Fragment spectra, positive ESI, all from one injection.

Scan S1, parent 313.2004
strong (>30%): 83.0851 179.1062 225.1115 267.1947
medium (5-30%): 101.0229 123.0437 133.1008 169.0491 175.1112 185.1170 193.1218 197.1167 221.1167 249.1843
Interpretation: Ion formula C17H29O5+; adduct and structure open. Confidence 0.99. RT = 15.8 min.
Annotated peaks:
- 83.0851 C6H11+
- 101.0229 C4H5O3+
- 123.0437 C7H7O2+
- 133.1008 C10H13+
- 169.0491 C8H9O4+
- 179.1062 C11H15O2+
- 185.1170 C10H17O3+
- 193.1218 C12H17O2+
- 197.1167 C11H17O3+
- 225.1115 C12H17O4+ (loss of C5H12O)
- 249.1843 C16H25O2+ (loss of CH2O2 + H2O)
- 267.1947 C16H27O3+ (loss of CH2O2)

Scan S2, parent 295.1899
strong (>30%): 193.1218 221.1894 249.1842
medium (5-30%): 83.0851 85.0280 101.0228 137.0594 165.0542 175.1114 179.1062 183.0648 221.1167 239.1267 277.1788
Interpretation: Ion formula C17H27O4+; adduct and structure open. Confidence 1.00. RT = 15.8 min.
Annotated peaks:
- 83.0851 C6H11+
- 85.0280 C4H5O2+
- 101.0228 C4H5O3+
- 137.0594 C8H9O2+
- 165.0542 C9H9O3+
- 175.1114 C12H15O+
- 179.1062 C11H15O2+
- 183.0648 C9H11O4+
- 193.1218 C12H17O2+
- 221.1167 C13H17O3+ (loss of C4H10O)
- 221.1894 C15H25O+ (loss of C2H2O3)
- 239.1267 C13H19O4+ (loss of C4H8)
- 249.1842 C16H25O2+ (loss of CH2O2)
- 277.1788 C17H25O3+ (loss of H2O)

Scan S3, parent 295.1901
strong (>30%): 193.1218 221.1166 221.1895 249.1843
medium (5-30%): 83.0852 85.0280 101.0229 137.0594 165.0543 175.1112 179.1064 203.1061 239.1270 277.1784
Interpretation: Ion formula C17H27O4+; adduct and structure open. Confidence 1.00. RT = 15.8 min.
Annotated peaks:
- 83.0852 C6H11+
- 85.0280 C4H5O2+
- 101.0229 C4H5O3+
- 137.0594 C8H9O2+
- 165.0543 C9H9O3+
- 175.1112 C12H15O+
- 179.1064 C11H15O2+
- 193.1218 C12H17O2+
- 221.1166 C13H17O3+ (loss of C4H10O)
- 221.1895 C15H25O+ (loss of C2H2O3)
- 239.1270 C13H19O4+ (loss of C4H8)
- 249.1843 C16H25O2+ (loss of CH2O2)

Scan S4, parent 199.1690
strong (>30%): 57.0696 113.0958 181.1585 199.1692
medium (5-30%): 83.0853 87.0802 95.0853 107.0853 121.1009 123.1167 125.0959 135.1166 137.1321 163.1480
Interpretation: Ion formula C12H23O2+; adduct and structure open. Confidence 1.00. RT = 15.8 min.
Annotated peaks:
- 57.0696 C4H9+
- 83.0853 C6H11+
- 87.0802 C5H11O+
- 95.0853 C7H11+
- 107.0853 C8H11+ (loss of C4H12O2)
- 113.0958 C7H13O+ (loss of C5H10O)
- 121.1009 C9H13+ (loss of C3H10O2)
- 123.1167 C9H15+ (loss of C3H8O2)
- 125.0959 C8H13O+ (loss of C4H10O)
- 135.1166 C10H15+ (loss of C2H8O2)
- 137.1321 C10H17+ (loss of C2H6O2)
- 163.1480 C12H19+ (loss of 2 H2O)
- 181.1585 C12H21O+ (loss of H2O)
- 199.1692 C12H23O2+ (precursor)

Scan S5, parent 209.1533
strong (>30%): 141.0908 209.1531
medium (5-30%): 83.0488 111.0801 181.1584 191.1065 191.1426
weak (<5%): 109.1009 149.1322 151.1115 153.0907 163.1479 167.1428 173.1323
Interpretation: Ion formula C13H21O2+; adduct and structure open. Confidence 1.00. RT = 15.8 min.
Annotated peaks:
- 83.0488 C5H7O+
- 109.1009 C8H13+
- 111.0801 C7H11O+ (loss of C6H10O)
- 141.0908 C8H13O2+ (loss of C5H8)
- 149.1322 C11H17+ (loss of C2H4O2)
- 151.1115 C10H15O+ (loss of C3H6O)
- 153.0907 C9H13O2+ (loss of C4H8)
- 163.1479 C12H19+ (loss of CH2O2)
- 167.1428 C11H19O+ (loss of C2H2O)
- 173.1323 C13H17+ (loss of 2 H2O)
- 181.1584 C12H21O+ (loss of CO)
- 191.1426 C13H19O+ (loss of H2O)
- 209.1531 C13H21O2+ (precursor)

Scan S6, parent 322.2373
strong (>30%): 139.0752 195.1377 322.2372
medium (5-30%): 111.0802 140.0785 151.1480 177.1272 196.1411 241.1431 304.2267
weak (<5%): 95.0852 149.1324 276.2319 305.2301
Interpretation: Ion C19H32NO3+, likely [M+H]+ of C19H31NO3; structure open. Confidence 0.99. RT = 15.9 min.
Annotated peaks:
- 111.0802 C7H11O+
- 139.0752 C8H11O2+
- 151.1480 C11H19+
- 177.1272 C12H17O+
- 195.1377 C12H19O2+
- 276.2319 C18H30NO+ (loss of CH2O2)
- 304.2267 C19H30NO2+ (loss of H2O)
- 322.2372 C19H32NO3+ (precursor)

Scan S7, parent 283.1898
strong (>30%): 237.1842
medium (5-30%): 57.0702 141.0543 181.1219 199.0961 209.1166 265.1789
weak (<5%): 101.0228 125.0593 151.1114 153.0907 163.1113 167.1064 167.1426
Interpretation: Ion C16H27O4+, likely [M+H]+ of C16H26O4; structure open. Confidence 0.99. RT = 16.0 min.
Annotated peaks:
- 57.0702 C4H9+
- 141.0543 C7H9O3+
- 151.1114 C10H15O+
- 153.0907 C9H13O2+
- 163.1113 C11H15O+
- 167.1064 C10H15O2+
- 181.1219 C11H17O2+
- 199.0961 C10H15O4+ (loss of C6H12)
- 209.1166 C12H17O3+ (loss of C4H10O)
- 237.1842 C15H25O2+ (loss of CH2O2)
- 265.1789 C16H25O3+ (loss of H2O)

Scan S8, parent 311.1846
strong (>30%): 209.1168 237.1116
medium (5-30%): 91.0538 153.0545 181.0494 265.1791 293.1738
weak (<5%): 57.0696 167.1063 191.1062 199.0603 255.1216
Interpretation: Ion formula C17H27O5+; adduct and structure open. Confidence 0.94. RT = 16.0 min.
Annotated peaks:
- 91.0538 C7H7+
- 153.0545 C8H9O3+
- 167.1063 C10H15O2+
- 181.0494 C9H9O4+
- 209.1168 C12H17O3+
- 237.1116 C13H17O4+ (loss of C4H10O)
- 255.1216 C13H19O5+ (loss of C4H8)
- 265.1791 C16H25O3+ (loss of CH2O2)
- 293.1738 C17H25O4+ (loss of H2O)

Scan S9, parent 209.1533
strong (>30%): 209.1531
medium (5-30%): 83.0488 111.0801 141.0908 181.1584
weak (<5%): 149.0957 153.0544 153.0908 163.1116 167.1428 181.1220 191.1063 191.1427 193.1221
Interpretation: Ion formula C13H21O2+; adduct and structure open. Confidence 1.00. RT = 16.0 min.
Annotated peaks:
- 83.0488 C5H7O+
- 111.0801 C7H11O+ (loss of C6H10O)
- 141.0908 C8H13O2+ (loss of C5H8)
- 149.0957 C10H13O+ (loss of C3H8O)
- 153.0908 C9H13O2+ (loss of C4H8)
- 163.1116 C11H15O+ (loss of C2H6O)
- 167.1428 C11H19O+ (loss of C2H2O)
- 181.1220 C11H17O2+ (loss of C2H4)
- 181.1584 C12H21O+ (loss of CO)
- 191.1427 C13H19O+ (loss of H2O)
- 193.1221 C12H17O2+ (loss of CH4)
- 209.1531 C13H21O2+ (precursor)

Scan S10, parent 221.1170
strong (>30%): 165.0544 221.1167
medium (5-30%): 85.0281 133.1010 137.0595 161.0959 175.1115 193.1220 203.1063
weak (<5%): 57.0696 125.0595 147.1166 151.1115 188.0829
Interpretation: Ion formula C13H17O3+; adduct and structure open. Confidence 1.00. RT = 16.0 min.
Annotated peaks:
- 57.0696 C4H9+
- 85.0281 C4H5O2+
- 125.0595 C7H9O2+ (loss of C6H8O)
- 133.1010 C10H13+ (loss of C3H4O3)
- 137.0595 C8H9O2+ (loss of C5H8O)
- 147.1166 C11H15+ (loss of C2H2O3)
- 151.1115 C10H15O+ (loss of C3H2O2)
- 161.0959 C11H13O+ (loss of C2H4O2)
- 165.0544 C9H9O3+ (loss of C4H8)
- 175.1115 C12H15O+ (loss of CH2O2)
- 193.1220 C12H17O2+ (loss of CO)
- 203.1063 C13H15O2+ (loss of H2O)
- 221.1167 C13H17O3+ (precursor)

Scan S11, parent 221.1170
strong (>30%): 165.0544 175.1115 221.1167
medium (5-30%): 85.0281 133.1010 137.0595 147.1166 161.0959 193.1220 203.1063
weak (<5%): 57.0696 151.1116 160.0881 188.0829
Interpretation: Ion formula C13H17O3+; adduct and structure open. Confidence 1.00. RT = 16.0 min.
Annotated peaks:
- 57.0696 C4H9+
- 85.0281 C4H5O2+
- 133.1010 C10H13+ (loss of C3H4O3)
- 137.0595 C8H9O2+ (loss of C5H8O)
- 147.1166 C11H15+ (loss of C2H2O3)
- 151.1116 C10H15O+ (loss of C3H2O2)
- 161.0959 C11H13O+ (loss of C2H4O2)
- 165.0544 C9H9O3+ (loss of C4H8)
- 175.1115 C12H15O+ (loss of CH2O2)
- 193.1220 C12H17O2+ (loss of CO)
- 203.1063 C13H15O2+ (loss of H2O)
- 221.1167 C13H17O3+ (precursor)

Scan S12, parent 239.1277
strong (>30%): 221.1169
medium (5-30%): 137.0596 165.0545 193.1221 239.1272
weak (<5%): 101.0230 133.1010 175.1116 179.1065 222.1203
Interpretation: Ion formula C13H19O4+; adduct and structure open. Confidence 1.00. RT = 16.0 min.
Annotated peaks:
- 137.0596 C8H9O2+
- 165.0545 C9H9O3+ (loss of C4H10O)
- 193.1221 C12H17O2+ (loss of CH2O2)
- 221.1169 C13H17O3+ (loss of H2O)
- 239.1272 C13H19O4+ (precursor)

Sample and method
Species: Ostreopsis
Acquired on: LTQ Orbitrap Elite
Study design: Non-targeted LC-MS/MS of the exometabolome of an Ostreopsis dinoflagellate culture. Supernatant was extracted on PPL cartridges at pH 2 and pH 8 and compared with blanks and a palytoxin standard.
Material: culture supernatant
Extract: PPL solid phase extraction at pH 8
Title: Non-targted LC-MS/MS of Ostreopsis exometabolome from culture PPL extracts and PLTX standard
